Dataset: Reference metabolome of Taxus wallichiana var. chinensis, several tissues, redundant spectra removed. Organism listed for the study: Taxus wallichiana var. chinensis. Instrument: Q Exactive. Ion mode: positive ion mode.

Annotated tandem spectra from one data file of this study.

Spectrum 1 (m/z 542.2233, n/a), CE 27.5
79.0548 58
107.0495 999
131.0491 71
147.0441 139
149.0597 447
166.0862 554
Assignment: Best ion formula, uncertain: C25H36NO12+.

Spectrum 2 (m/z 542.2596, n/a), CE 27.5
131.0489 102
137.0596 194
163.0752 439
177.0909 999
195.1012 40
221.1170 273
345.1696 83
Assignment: Assigned ions: 221.1170 C13H17O3+, 177.0909 C11H13O2+, 163.0752 C10H11O2+, 137.0596 C8H9O2+. Likely formula C26H36O11 ([M+NH4]+, ion C26H40NO11+).

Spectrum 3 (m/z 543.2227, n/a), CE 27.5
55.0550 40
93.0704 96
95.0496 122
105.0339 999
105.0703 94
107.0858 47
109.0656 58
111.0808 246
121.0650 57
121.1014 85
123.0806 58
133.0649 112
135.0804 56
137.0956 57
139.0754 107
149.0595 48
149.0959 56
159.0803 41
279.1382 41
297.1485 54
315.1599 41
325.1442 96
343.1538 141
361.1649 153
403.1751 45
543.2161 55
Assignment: Assigned ions: 111.0808 C7H11O+, 105.0339 C7H5O+. Level 3: related to the [M+H-H2O]+ ion of 10-Deacetylbaccatin III, CC(=O)OC12COC1CC(O)C1(C)C(=O)C(O)C3=C(C)C(O)CC(O)(C(OC(=O)c4ccccc4)C21)C3(C)C, with +O (+15.9949 Da). That gives C29H35O10+. The link is tentative.

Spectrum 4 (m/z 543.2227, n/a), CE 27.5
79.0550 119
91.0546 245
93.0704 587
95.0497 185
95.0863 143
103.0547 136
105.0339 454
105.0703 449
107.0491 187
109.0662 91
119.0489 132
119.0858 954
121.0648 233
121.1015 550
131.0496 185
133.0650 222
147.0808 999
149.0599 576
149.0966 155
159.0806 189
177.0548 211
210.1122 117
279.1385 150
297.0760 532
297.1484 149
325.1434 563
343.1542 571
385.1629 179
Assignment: Peaks explained: 147.0808 C10H11O+, 119.0858 C9H11+. The ion is C29H35O10+.

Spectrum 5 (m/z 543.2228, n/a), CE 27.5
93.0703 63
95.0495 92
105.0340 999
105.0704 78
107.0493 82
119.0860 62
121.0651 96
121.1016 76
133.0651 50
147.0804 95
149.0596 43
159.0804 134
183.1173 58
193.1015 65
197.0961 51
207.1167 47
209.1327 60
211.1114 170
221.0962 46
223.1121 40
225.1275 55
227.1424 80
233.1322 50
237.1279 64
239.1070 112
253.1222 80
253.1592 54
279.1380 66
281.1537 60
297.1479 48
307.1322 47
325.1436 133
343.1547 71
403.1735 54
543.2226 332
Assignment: Peaks explained: 211.1114 C15H15O+, 159.0804 C11H11O+, 105.0340 C7H5O+. The ion is C29H35O10+.

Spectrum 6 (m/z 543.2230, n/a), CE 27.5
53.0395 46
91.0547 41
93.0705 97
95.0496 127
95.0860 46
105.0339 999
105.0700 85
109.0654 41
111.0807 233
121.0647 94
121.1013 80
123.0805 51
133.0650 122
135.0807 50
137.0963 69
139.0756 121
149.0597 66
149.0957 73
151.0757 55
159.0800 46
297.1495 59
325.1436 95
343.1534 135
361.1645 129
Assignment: Main product ions: 343.1534 C20H23O5+, 111.0807 C7H11O+, 105.0339 C7H5O+. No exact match. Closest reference: 10-DAB (10-Deacetylbaccatin), CC(=O)OC12COC1CC(O)C1(C)C(=O)C(=O)C3C(C)C(O)CC(O)(C(OC(=O)c4ccccc4)C21)C3(C)C ([M+H]+ 545.2381), shifted by -2.0157 (-H2). Formula C29H34O10, [M+H]+. Likely change: two fewer hydrogens (one more ring or double bond). The scaffold is a hypothesis.

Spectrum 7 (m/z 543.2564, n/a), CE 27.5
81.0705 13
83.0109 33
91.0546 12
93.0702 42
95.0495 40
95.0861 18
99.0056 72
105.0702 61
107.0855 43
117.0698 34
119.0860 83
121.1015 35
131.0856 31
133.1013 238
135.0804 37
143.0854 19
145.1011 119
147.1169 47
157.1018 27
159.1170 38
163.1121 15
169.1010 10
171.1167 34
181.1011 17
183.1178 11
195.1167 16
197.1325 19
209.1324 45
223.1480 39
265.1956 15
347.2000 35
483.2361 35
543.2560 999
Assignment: Fragment formulas: 145.1011 C11H13+, 133.1013 C10H13+, 119.0860 C9H11+, 99.0056 C2H4NaO3+. Likely formula C28H40O9 ([M+Na]+, ion C28H40NaO9+). Class: Prenol lipids.

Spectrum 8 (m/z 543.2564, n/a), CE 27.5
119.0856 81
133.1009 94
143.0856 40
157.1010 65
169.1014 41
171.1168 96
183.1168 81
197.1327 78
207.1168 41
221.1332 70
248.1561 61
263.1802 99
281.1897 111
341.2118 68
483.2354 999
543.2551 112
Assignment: Fragment formulas: 483.2354 C26H36NaO7+, 281.1897 C20H25O+, 263.1802 C20H23+, 171.1168 C13H15+, 133.1009 C10H13+, 119.0856 C9H11+. Likely formula C28H40O9 ([M+Na]+, ion C28H40NaO9+). Class: Prenol lipids.
Chance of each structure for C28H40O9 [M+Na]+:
  0.07 C=C1C(OC(C)=O)CCC2(C)C(O)C(OC(C)=O)C3=C(C)CC(OC(C)=O)C(C(OC(C)=O)C12)C3(C)C
  0.04 C=C1C(OC(C)=O)C23CC1(O)CCC2C1(C)CCC(OC(C)=O)C(C)(COC(C)=O)C1CC3OC(C)=O
  0.04 2-Deacetoxydecinnamoyltaxinine J, C=C1C(O)CC(OC(C)=O)C2(C)C1CC1CC(OC(C)=O)C(C)=C(C(OC(C)=O)C2OC(C)=O)C1(C)C
  0.04 CC(=O)OC1CC2CC3C(CO)=CCC(OC(C)=O)C3(C)C(OC(C)=O)C(OC(C)=O)C(=C1C)C2(C)C
  0.81 none of these

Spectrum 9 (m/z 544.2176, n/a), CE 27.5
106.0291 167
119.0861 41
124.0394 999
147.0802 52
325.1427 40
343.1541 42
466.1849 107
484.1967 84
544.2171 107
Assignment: Assigned ions: 484.1967 C26H30NO8+, 147.0802 C10H11O+, 124.0394 C6H6NO2+, 106.0291 C6H4NO+. The ion is C28H34NO10+.

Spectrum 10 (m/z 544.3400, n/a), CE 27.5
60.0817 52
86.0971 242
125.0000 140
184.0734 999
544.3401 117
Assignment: Peaks explained: 184.0734 C5H15NO4P+, 125.0000 C2H6O4P+, 86.0971 C5H12N+, 60.0817 C3H10N+. lysophosphatidylcholine; LPC 20:4; C28H50NO7P; [M+H]+. Double-bond position and branching are not determined.

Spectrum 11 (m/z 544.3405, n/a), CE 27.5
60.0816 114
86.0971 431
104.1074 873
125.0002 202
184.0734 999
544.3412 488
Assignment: [M+H]+ of LPC 20:4, C28H50NO7P (rule-based lipid annotation). Double-bond position and branching are not determined.

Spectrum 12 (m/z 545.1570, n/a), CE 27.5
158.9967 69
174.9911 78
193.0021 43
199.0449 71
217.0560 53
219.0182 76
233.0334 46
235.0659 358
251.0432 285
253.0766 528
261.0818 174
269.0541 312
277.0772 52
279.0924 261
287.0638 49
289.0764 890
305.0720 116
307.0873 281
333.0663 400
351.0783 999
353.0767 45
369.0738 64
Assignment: No annotation.
